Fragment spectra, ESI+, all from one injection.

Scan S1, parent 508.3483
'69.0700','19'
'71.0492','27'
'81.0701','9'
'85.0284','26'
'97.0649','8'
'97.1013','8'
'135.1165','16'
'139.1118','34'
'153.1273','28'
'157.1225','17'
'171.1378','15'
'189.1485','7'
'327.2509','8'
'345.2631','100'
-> C25H50NO9+; most likely C25H46O9 as [M+NH4]+. No structure assigned. Eluted at 7.6 min.
Fragment ions: 69.0700 C5H9+; 71.0492 C4H7O+; 81.0701 C6H9+; 85.0284 C4H5O2+; 97.0649 C6H9O+; 97.1013 C7H13+; 135.1165 C10H15+; 139.1118 C9H15O+; 153.1273 C10H17O+; 157.1225 C9H17O2+; 171.1378 C10H19O2+; 189.1485 C10H21O3+; 345.2631 C19H37O5+
Structure candidates for C25H46O9 [M+NH4]+, most likely first: CCCCCCCC(CC(=O)O)OC(=O)CC(CCCCCC)OC1OC(C)C(O)C(O)C1O: 13%; CCCCCCCC(CC(=O)OC(CCCCCC)CC(=O)O)OC1OC(C)C(O)C(O)C1O (in silico): 5%; none of these: 82%

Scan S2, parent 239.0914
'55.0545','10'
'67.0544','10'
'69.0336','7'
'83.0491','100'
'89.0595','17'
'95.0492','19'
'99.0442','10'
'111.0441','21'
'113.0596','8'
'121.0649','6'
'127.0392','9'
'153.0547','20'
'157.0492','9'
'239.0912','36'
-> Ion formula C12H15O5+; adduct and structure open. Eluted at 7.6 min.
Fragment ions: 55.0545 C4H7+; 67.0544 C5H7+; 69.0336 C4H5O+; 83.0491 C5H7O+; 89.0595 C4H9O2+; 95.0492 C6H7O+; 99.0442 C5H7O2+; 111.0441 C6H7O2+; 113.0596 C6H9O2+; 121.0649 C8H9O+; 127.0392 C6H7O3+; 153.0547 C8H9O3+ (C4H6O2 lost); 157.0492 C7H9O4+ (C5H6O lost); 239.0912 precursor

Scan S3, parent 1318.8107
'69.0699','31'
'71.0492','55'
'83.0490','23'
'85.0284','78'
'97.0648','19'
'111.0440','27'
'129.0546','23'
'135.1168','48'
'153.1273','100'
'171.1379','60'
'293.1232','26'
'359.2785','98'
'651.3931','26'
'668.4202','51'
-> C64H120NO26+; most likely C32H58O13 as [2M+NH4]+. No structure assigned. Another ion of the same compound would help confirm this. Eluted at 7.6 min.
Fragment ions: 69.0699 C5H9+; 71.0492 C4H7O+; 83.0490 C5H7O+; 85.0284 C4H5O2+; 97.0648 C6H9O+; 111.0440 C6H7O2+; 129.0546 C6H9O3+; 135.1168 C10H15+; 153.1273 C10H17O+; 171.1379 C10H19O2+; 293.1232 C12H21O8+; 359.2785 C20H39O5+

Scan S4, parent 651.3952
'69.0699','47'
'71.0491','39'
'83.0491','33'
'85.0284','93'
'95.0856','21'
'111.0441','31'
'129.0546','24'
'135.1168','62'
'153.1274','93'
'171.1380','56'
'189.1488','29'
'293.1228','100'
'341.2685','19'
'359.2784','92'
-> C32H59O13+; most likely C32H58O13 as [M+H]+. No structure assigned. Eluted at 7.6 min.
Fragment ions: 69.0699 C5H9+; 71.0491 C4H7O+; 83.0491 C5H7O+; 85.0284 C4H5O2+; 95.0856 C7H11+; 111.0441 C6H7O2+; 129.0546 C6H9O3+; 135.1168 C10H15+; 153.1274 C10H17O+; 171.1380 C10H19O2+; 189.1488 C10H21O3+; 293.1228 C12H21O8+; 341.2685 C20H37O4+; 359.2784 C20H39O5+
Structure candidates for C32H58O13 [M+H]+, most likely first: Rha-Rha-C10-C10, CCCCCCCC(CC(=O)O)OC(=O)CC(CCCCCCC)OC1OC(C)C(O)C(O)C1OC1OC(C)C(O)C(O)C1O: 20%; CCCCCCCC(CC(=O)O)OC(=O)CC(CCCCCCC)OC1OC(C)C(O)C(OC2OC(C)C(O)C(O)C2O)C1O: 5%; none of these: 75%

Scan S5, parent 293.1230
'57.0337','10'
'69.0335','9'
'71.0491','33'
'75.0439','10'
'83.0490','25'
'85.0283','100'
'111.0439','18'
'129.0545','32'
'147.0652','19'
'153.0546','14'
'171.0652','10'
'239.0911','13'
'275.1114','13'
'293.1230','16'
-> Ion formula C12H21O8+; adduct and structure open. Eluted at 7.6 min.
Fragment ions: 57.0337 C3H5O+; 69.0335 C4H5O+; 71.0491 C4H7O+; 75.0439 C3H7O2+; 83.0490 C5H7O+; 85.0283 C4H5O2+; 111.0439 C6H7O2+; 129.0545 C6H9O3+; 147.0652 C6H11O4+; 153.0546 C8H9O3+; 171.0652 C8H11O4+; 239.0911 C12H15O5+ (3 H2O lost); 293.1230 precursor

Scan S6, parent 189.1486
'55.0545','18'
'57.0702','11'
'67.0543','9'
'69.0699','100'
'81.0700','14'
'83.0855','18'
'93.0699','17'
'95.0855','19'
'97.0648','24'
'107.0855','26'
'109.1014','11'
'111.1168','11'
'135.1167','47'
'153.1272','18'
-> Ion formula C10H21O3+; adduct and structure open. Eluted at 7.6 min.
Fragment ions: 55.0545 C4H7+; 57.0702 C4H9+; 67.0543 C5H7+; 69.0699 C5H9+; 81.0700 C6H9+; 83.0855 C6H11+; 93.0699 C7H9+ (C3H12O3 lost); 95.0855 C7H11+ (C3H10O3 lost); 97.0648 C6H9O+ (C4H12O2 lost); 107.0855 C8H11+ (C2H10O3 lost); 109.1014 C8H13+ (C2H8O3 lost); 111.1168 C8H15+ (C2H6O3 lost); 135.1167 C10H15+ (3 H2O lost); 153.1272 C10H17O+ (2 H2O lost)

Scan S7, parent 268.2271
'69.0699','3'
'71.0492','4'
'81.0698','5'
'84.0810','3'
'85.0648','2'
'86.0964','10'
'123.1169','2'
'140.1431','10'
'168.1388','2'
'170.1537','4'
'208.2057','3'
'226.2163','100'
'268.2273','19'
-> Ion formula C16H30NO2+; adduct and structure open. Eluted at 7.6 min.
Fragment ions: 71.0492 C4H7O+; 81.0698 C6H9+; 86.0964 C5H12N+; 140.1431 C9H18N+; 226.2163 C14H28NO+ (C2H2O lost); 268.2273 precursor

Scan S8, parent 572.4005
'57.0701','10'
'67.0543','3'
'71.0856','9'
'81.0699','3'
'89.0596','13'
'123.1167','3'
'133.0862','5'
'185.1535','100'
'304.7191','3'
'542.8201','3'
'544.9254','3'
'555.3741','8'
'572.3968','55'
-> Unknown. Eluted at 7.7 min.

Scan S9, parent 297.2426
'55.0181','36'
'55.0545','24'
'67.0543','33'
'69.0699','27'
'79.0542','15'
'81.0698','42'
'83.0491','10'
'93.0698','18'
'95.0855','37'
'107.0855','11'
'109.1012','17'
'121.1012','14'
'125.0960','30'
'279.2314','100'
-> C18H33O3+; most likely C18H32O3 as [M+H]+. No structure assigned. Class: Fatty Acyls. Eluted at 7.7 min.
Fragment ions: 55.0181 C3H3O+; 55.0545 C4H7+; 67.0543 C5H7+; 69.0699 C5H9+; 79.0542 C6H7+; 81.0698 C6H9+; 83.0491 C5H7O+; 93.0698 C7H9+; 95.0855 C7H11+; 107.0855 C8H11+; 109.1012 C8H13+; 121.1012 C9H13+; 125.0960 C8H13O+; 279.2314 C18H31O2+ (H2O lost)

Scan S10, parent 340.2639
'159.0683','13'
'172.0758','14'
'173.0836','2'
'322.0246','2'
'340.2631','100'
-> C23H34NO+; most likely C23H33NO as [M+H]+. No structure assigned. Eluted at 7.8 min.
Fragment ions: 159.0683 C10H9NO+•; 172.0758 C11H10NO+; 173.0836 C11H11NO+•; 340.2631 precursor
Structure candidates for C23H33NO [M+H]+, most likely first: CCCCC=CCCCCCCCCc1cc(=O)c2ccccc2[nH]1 (in silico): 14%; none of these: 86%

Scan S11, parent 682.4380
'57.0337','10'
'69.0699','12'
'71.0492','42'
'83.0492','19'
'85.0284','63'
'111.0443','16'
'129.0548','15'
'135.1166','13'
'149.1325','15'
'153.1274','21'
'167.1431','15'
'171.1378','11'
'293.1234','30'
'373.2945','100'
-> C33H64NO13+; most likely C33H60O13 as [M+NH4]+. No structure assigned. Eluted at 7.8 min.
Fragment ions: 57.0337 C3H5O+; 69.0699 C5H9+; 71.0492 C4H7O+; 83.0492 C5H7O+; 85.0284 C4H5O2+; 111.0443 C6H7O2+; 129.0548 C6H9O3+; 135.1166 C10H15+; 149.1325 C11H17+; 153.1274 C10H17O+; 167.1431 C11H19O+; 171.1378 C10H19O2+; 293.1234 C12H21O8+; 373.2945 C21H41O5+

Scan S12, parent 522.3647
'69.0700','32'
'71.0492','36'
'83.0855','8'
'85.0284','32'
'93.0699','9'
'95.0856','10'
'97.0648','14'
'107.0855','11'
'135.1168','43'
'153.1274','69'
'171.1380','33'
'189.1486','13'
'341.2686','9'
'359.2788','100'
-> [M+NH4]+ of C26H48O9: Rha-C10-C10, CCCCCCCC(CC(=O)O)OC(=O)CC(CCCCCCC)OC1OC(C)C(O)C(O)C1O, or an isomer much like it. Class: Fatty Acyls. Eluted at 7.9 min.
Fragment ions: 69.0700 C5H9+; 71.0492 C4H7O+; 83.0855 C6H11+; 85.0284 C4H5O2+; 93.0699 C7H9+; 95.0856 C7H11+; 97.0648 C6H9O+; 107.0855 C8H11+; 135.1168 C10H15+; 153.1274 C10H17O+; 171.1380 C10H19O2+; 189.1486 C10H21O3+; 341.2686 C20H37O4+; 359.2788 C20H39O5+
Structure candidates for C26H48O9 [M+NH4]+, most likely first: Rha-C10-C10, CCCCCCCC(CC(=O)O)OC(=O)CC(CCCCCCC)OC1OC(C)C(O)C(O)C1O: 48%; CCCCCCCCCCCC(CC(=O)OC(CCC)CC(=O)O)OC1OC(C)C(O)C(O)C1O: 7%; none of these: 45%

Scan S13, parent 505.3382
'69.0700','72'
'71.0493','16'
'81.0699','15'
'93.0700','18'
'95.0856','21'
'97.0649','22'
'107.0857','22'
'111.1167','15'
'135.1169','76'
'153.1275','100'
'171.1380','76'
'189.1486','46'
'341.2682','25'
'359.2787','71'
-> Tentative: Rha-C10-C10 (C26H48O9, [M+H]+), CCCCCCCC(CC(=O)O)OC(=O)CC(CCCCCCC)OC1OC(C)C(O)C(O)C1O, or a close isomer. Eluted at 7.9 min.
Fragment ions: 81.0699 C6H9+; 93.0700 C7H9+; 95.0856 C7H11+; 97.0649 C6H9O+; 107.0857 C8H11+; 111.1167 C8H15+; 135.1169 C10H15+; 153.1275 C10H17O+; 171.1380 C10H19O2+; 189.1486 C10H21O3+; 341.2682 C20H37O4+; 359.2787 C20H39O5+

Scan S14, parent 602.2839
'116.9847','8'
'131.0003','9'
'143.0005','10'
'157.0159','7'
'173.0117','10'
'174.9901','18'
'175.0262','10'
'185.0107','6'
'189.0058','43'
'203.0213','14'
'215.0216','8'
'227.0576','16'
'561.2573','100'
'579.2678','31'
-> Not annotated. Eluted at 7.9 min.

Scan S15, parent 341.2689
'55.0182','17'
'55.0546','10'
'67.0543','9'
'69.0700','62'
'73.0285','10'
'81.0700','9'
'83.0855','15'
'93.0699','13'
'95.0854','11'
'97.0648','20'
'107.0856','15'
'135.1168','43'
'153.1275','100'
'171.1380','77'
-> Ion formula C20H37O4+; adduct and structure open. May be an in-source fragment of S13. Eluted at 7.9 min.
Fragment ions: 55.0182 C3H3O+; 55.0546 C4H7+; 67.0543 C5H7+; 69.0700 C5H9+; 73.0285 C3H5O2+; 81.0700 C6H9+; 83.0855 C6H11+; 93.0699 C7H9+; 95.0854 C7H11+; 97.0648 C6H9O+; 107.0856 C8H11+; 135.1168 C10H15+; 153.1275 C10H17O+; 171.1380 C10H19O2+

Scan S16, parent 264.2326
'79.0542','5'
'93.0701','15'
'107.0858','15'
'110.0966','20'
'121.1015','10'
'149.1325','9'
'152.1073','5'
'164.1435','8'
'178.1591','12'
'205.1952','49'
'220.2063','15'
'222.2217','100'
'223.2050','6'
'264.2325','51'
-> Ion formula C17H30NO+; adduct and structure open. Eluted at 8.0 min.
Fragment ions: 79.0542 C6H7+; 93.0701 C7H9+; 107.0858 C8H11+; 110.0966 C7H12N+; 121.1015 C9H13+; 149.1325 C11H17+; 152.1073 C9H14NO+; 164.1435 C11H18N+; 178.1591 C12H20N+ (C5H10O lost); 205.1952 C15H25+ (C2H5NO lost); 220.2063 C15H26N+ (C2H4O lost); 222.2217 C15H28N+ (C2H2O lost); 223.2050 C15H27O+ (C2H3N lost); 264.2325 precursor

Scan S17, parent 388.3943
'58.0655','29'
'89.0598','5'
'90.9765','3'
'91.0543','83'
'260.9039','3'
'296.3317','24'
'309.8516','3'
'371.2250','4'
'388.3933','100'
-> [M]+ of C27H50N: N-Benzyldimethylstearyl ammonium, CCCCCCCCCCCCCCCCCC[N+](C)(C)Cc1ccccc1, or an isomer much like it. Eluted at 8.0 min.
Fragment ions: 58.0655 C3H8N+; 91.0543 C7H7+; 296.3317 C20H42N+ (C7H8 lost); 388.3933 precursor
Structure candidates for C27H50N [M]+, most likely first: N-Benzyldimethylstearyl ammonium, CCCCCCCCCCCCCCCCCC[N+](C)(C)Cc1ccccc1: 97%; none of these: 3%

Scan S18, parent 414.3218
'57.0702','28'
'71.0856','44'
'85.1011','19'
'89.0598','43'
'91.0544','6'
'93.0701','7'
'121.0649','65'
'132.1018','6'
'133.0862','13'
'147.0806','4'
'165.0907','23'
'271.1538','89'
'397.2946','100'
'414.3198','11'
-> Ion formula C23H44NO5+; adduct and structure open. Eluted at 8.1 min.
Fragment ions: 57.0702 C4H9+; 71.0856 C5H11+; 85.1011 C6H13+; 91.0544 C7H7+; 93.0701 C7H9+; 121.0649 C8H9O+; 147.0806 C10H11O+; 165.0907 C10H13O2+; 271.1538 C14H23O5+; 397.2946 C23H41O5+ (NH3 lost); 414.3198 precursor

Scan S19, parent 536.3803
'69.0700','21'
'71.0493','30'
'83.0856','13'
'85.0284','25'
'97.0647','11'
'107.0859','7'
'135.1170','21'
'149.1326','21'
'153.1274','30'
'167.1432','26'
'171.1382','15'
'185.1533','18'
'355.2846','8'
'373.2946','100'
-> C27H54NO9+; most likely C27H50O9 as [M+NH4]+. No structure assigned. Class: Fatty Acyls. Eluted at 8.1 min.
Fragment ions: 69.0700 C5H9+; 71.0493 C4H7O+; 83.0856 C6H11+; 85.0284 C4H5O2+; 97.0647 C6H9O+; 107.0859 C8H11+; 135.1170 C10H15+; 149.1326 C11H17+; 153.1274 C10H17O+; 167.1432 C11H19O+; 171.1382 C10H19O2+; 185.1533 C11H21O2+; 355.2846 C21H39O4+; 373.2946 C21H41O5+
Structure candidates for C27H50O9 [M+NH4]+, most likely first: CCCCCCCCC(CC(=O)OC(CCCCCCC)CC(=O)O)OC1OC(C)C(O)C(O)C1O: 7%; CCCCCCCCC(CC(=O)O)OC(=O)CC(CCCCCCC)OC1OC(C)C(O)C(O)C1O (in silico): 3%; none of these: 90%

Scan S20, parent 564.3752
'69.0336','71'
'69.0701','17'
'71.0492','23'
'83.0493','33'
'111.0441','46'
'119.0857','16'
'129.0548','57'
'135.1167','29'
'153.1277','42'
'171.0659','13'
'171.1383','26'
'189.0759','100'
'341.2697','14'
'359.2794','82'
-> C28H54NO10+; most likely C28H50O10 as [M+NH4]+. No structure assigned. Eluted at 8.1 min.
Fragment ions: 69.0336 C4H5O+; 69.0701 C5H9+; 71.0492 C4H7O+; 83.0493 C5H7O+; 111.0441 C6H7O2+; 119.0857 C9H11+; 129.0548 C6H9O3+; 135.1167 C10H15+; 153.1277 C10H17O+; 171.0659 C8H11O4+; 171.1383 C10H19O2+; 189.0759 C8H13O5+; 359.2794 C20H39O5+
Structure candidates for C28H50O10 [M+NH4]+, most likely first: CCCCCCCC(CC(=O)O)OC(=O)CC(CCCCCCC)OC1OC(C)C(O)C(OC(C)=O)C1O (in silico): 16%; CCCCCCCC(CC(=O)O)OC(=O)CC(CCCCCCC)OC1OC(C)C(OC(C)=O)C(O)C1O (in silico): 3%; none of these: 81%

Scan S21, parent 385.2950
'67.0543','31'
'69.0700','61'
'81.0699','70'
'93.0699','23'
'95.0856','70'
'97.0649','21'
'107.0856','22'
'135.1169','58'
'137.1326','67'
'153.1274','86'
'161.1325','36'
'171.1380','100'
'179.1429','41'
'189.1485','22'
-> Best ion formula, uncertain: C22H41O5+. Eluted at 8.2 min.
Fragment ions: 67.0543 C5H7+; 69.0700 C5H9+; 81.0699 C6H9+; 93.0699 C7H9+; 95.0856 C7H11+; 97.0649 C6H9O+; 107.0856 C8H11+; 135.1169 C10H15+; 137.1326 C10H17+; 153.1274 C10H17O+; 161.1325 C12H17+; 171.1380 C10H19O2+; 179.1429 C12H19O+; 189.1485 C10H21O3+

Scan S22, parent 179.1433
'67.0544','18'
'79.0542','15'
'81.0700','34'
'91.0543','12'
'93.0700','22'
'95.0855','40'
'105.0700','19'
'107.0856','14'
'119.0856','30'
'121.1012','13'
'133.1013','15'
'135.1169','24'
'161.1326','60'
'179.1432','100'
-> Level 3: related to the [M+H-2H2O]+ ion of 12-Hydroxy lauric acid, O=C(O)CCCCCCCCCCCO, with -H2 (-2.0157 Da). That gives C12H19O+. The formula is firmer than the structure. Co-elutes with S21, which gives this ion as a fragment: possibly formed in the source. Eluted at 8.2 min.
Fragment ions: 67.0544 C5H7+; 79.0542 C6H7+; 81.0700 C6H9+ (C6H10O lost); 91.0543 C7H7+ (C5H12O lost); 93.0700 C7H9+ (C5H10O lost); 95.0855 C7H11+ (C5H8O lost); 105.0700 C8H9+ (C4H10O lost); 107.0856 C8H11+ (C4H8O lost); 119.0856 C9H11+ (C3H8O lost); 121.1012 C9H13+ (C3H6O lost); 133.1013 C10H13+ (C2H6O lost); 135.1169 C10H15+ (C2H4O lost); 161.1326 C12H17+ (H2O lost); 179.1432 precursor

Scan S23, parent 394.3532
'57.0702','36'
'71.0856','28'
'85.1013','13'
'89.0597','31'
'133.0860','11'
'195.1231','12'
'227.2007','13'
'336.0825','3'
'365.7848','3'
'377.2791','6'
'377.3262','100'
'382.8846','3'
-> C21H48NO5+; most likely C21H44O5 as [M+NH4]+. No structure assigned. Eluted at 8.3 min.
Fragment ions: 57.0702 C4H9+; 71.0856 C5H11+; 85.1013 C6H13+; 195.1231 C8H19O5+; 377.3262 C21H45O5+ (NH3 lost)
Structure candidates for C21H44O5 [M+NH4]+, most likely first: 2-[2-[2-(2-tridecoxyethoxy)ethoxy]ethoxy]ethanol, CCCCCCCCCCCCCOCCOCCOCCOCCO: 49%; 2-[2-[2-[2-(11-methyldodecoxy)ethoxy]ethoxy]ethoxy]ethanol, CC(C)CCCCCCCCCCOCCOCCOCCOCCO: 6%; none of these: 45%

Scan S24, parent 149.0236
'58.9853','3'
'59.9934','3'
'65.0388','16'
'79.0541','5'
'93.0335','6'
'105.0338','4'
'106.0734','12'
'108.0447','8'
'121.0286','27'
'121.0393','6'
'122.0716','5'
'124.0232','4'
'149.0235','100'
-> Ion formula C8H5O3+; adduct and structure open. Eluted at 8.3 min.
Fragment ions: 65.0388 C5H5+ (C3O3 lost); 93.0335 C6H5O+ (C2O2 lost); 105.0338 C7H5O+ (CO2 lost); 121.0286 C7H5O2+ (CO lost); 149.0235 precursor

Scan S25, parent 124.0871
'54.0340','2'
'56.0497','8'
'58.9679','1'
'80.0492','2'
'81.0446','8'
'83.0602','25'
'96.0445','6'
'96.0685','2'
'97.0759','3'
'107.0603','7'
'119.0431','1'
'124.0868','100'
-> Ion formula C6H10N3+; adduct and structure open. Eluted at 8.3 min.
Fragment ions: 54.0340 C3H4N+ (C3H6N2 lost); 56.0497 C3H6N+ (C3H4N2 lost); 80.0492 C5H6N+ (CH4N2 lost); 81.0446 C4H5N2+ (C2H5N lost); 83.0602 C4H7N2+ (C2H3N lost); 97.0759 C5H9N2+ (HCN lost); 107.0603 C6H7N2+ (NH3 lost); 124.0868 precursor

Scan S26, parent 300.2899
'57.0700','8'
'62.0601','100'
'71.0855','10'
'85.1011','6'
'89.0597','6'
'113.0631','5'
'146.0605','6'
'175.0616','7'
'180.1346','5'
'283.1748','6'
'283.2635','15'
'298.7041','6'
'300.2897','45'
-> NAE 16:0, C18H37NO2, [M+H]+; N-acylethanolamine by its class-specific fragments. Eluted at 8.3 min.
Fragment ions: 57.0700 C4H9+; 62.0601 C2H8NO+; 71.0855 C5H11+; 85.1011 C6H13+; 283.2635 C18H35O2+ (NH3 lost); 300.2897 precursor

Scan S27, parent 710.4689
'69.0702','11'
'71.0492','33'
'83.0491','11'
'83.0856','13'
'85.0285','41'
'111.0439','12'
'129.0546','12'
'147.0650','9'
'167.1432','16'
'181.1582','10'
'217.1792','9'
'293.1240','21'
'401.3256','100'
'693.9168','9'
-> C35H68NO13+; most likely C35H64O13 as [M+NH4]+. No structure assigned. Eluted at 8.4 min.
Fragment ions: 69.0702 C5H9+; 71.0492 C4H7O+; 83.0491 C5H7O+; 83.0856 C6H11+; 85.0285 C4H5O2+; 111.0439 C6H7O2+; 129.0546 C6H9O3+; 147.0650 C6H11O4+; 167.1432 C11H19O+; 181.1582 C12H21O+; 217.1792 C12H25O3+; 401.3256 C23H45O5+
Structure candidates for C35H64O13 [M+NH4]+, most likely first: CCCCCCCCCC(CC(=O)O)OC(=O)CC(CCCCCCCC)OC1OC(C)C(O)C(O)C1OC1OC(C)C(O)C(O)C1O (in silico): 8%; CCCCCCCCCC(CC(=O)OC(CCCCCCCC)CC(=O)O)OC1OC(C)C(O)C(O)C1OC1OC(C)C(O)C(O)C1O (in silico): 3%; none of these: 89%

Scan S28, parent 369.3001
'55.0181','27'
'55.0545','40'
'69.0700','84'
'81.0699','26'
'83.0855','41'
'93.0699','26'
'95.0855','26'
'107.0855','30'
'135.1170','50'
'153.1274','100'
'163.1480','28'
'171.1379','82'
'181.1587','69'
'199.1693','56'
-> Ion formula C22H41O4+; adduct and structure open. Eluted at 8.4 min.
Fragment ions: 55.0181 C3H3O+; 55.0545 C4H7+; 69.0700 C5H9+; 81.0699 C6H9+; 83.0855 C6H11+; 93.0699 C7H9+; 95.0855 C7H11+; 107.0855 C8H11+; 135.1170 C10H15+; 153.1274 C10H17O+; 163.1480 C12H19+; 171.1379 C10H19O2+; 181.1587 C12H21O+; 199.1693 C12H23O2+

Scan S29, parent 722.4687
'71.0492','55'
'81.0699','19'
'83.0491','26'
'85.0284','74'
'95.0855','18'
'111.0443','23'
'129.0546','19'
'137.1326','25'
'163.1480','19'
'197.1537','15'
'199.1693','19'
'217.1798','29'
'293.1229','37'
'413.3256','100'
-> C36H68NO13+; most likely C36H64O13 as [M+NH4]+. No structure assigned. Eluted at 8.4 min.
Fragment ions: 71.0492 C4H7O+; 81.0699 C6H9+; 83.0491 C5H7O+; 85.0284 C4H5O2+; 95.0855 C7H11+; 111.0443 C6H7O2+; 129.0546 C6H9O3+; 137.1326 C10H17+; 163.1480 C12H19+; 197.1537 C12H21O2+; 199.1693 C12H23O2+; 217.1798 C12H25O3+; 293.1229 C12H21O8+; 413.3256 C24H45O5+

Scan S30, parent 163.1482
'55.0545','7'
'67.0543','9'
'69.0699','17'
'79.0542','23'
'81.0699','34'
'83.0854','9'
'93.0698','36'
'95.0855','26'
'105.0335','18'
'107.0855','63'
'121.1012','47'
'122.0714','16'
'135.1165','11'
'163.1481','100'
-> Ion formula C12H19+; adduct and structure open. May be an in-source fragment. Eluted at 8.4 min.
Fragment ions: 55.0545 C4H7+; 67.0543 C5H7+ (C7H12 lost); 69.0699 C5H9+ (C7H10 lost); 79.0542 C6H7+ (C6H12 lost); 81.0699 C6H9+ (C6H10 lost); 83.0854 C6H11+ (C6H8 lost); 93.0698 C7H9+ (C5H10 lost); 95.0855 C7H11+ (C5H8 lost); 107.0855 C8H11+ (C4H8 lost); 121.1012 C9H13+ (C3H6 lost); 135.1165 C10H15+ (C2H4 lost); 163.1481 precursor

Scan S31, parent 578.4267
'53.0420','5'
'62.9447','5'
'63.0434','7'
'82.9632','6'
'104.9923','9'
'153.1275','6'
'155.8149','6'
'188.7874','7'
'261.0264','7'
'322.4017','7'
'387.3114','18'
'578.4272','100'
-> Unassigned. Eluted at 8.5 min.

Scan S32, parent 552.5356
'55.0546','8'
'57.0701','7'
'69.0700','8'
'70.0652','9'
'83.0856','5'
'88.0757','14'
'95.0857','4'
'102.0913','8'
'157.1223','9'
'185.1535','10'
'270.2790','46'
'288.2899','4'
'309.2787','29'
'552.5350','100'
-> Best ion formula, uncertain: C35H70NO3+. Eluted at 8.6 min.
Fragment ions: 55.0546 C4H7+; 57.0701 C4H9+; 69.0700 C5H9+; 70.0652 C4H8N+; 83.0856 C6H11+; 88.0757 C4H10NO+; 95.0857 C7H11+; 102.0913 C5H12NO+; 157.1223 C9H17O2+; 185.1535 C11H21O2+; 270.2790 C17H36NO+; 288.2899 C17H38NO2+; 309.2787 C20H37O2+; 552.5350 precursor

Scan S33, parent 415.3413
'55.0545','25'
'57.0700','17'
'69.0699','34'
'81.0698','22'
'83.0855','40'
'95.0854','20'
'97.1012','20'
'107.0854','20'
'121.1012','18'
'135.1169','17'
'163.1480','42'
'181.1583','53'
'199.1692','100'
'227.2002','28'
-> Ion formula C24H47O5+; adduct and structure open. May be an in-source fragment. Eluted at 8.7 min.
Fragment ions: 55.0545 C4H7+; 57.0700 C4H9+; 69.0699 C5H9+; 81.0698 C6H9+; 83.0855 C6H11+; 95.0854 C7H11+; 97.1012 C7H13+; 107.0854 C8H11+; 121.1012 C9H13+; 135.1169 C10H15+; 163.1480 C12H19+; 181.1583 C12H21O+; 199.1692 C12H23O2+; 227.2002 C14H27O2+

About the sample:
Organism or sample type: Pseudomonas aeruginosa
Mass spectrometer: Q Exactive
Extract: methanol
Medium: Lysogeny Broth (LB)
Strain: isolate VVP3
Material: culture
Health: cystic fibrosis clinical isolate
Study: P aeruginosa specialized metabolome
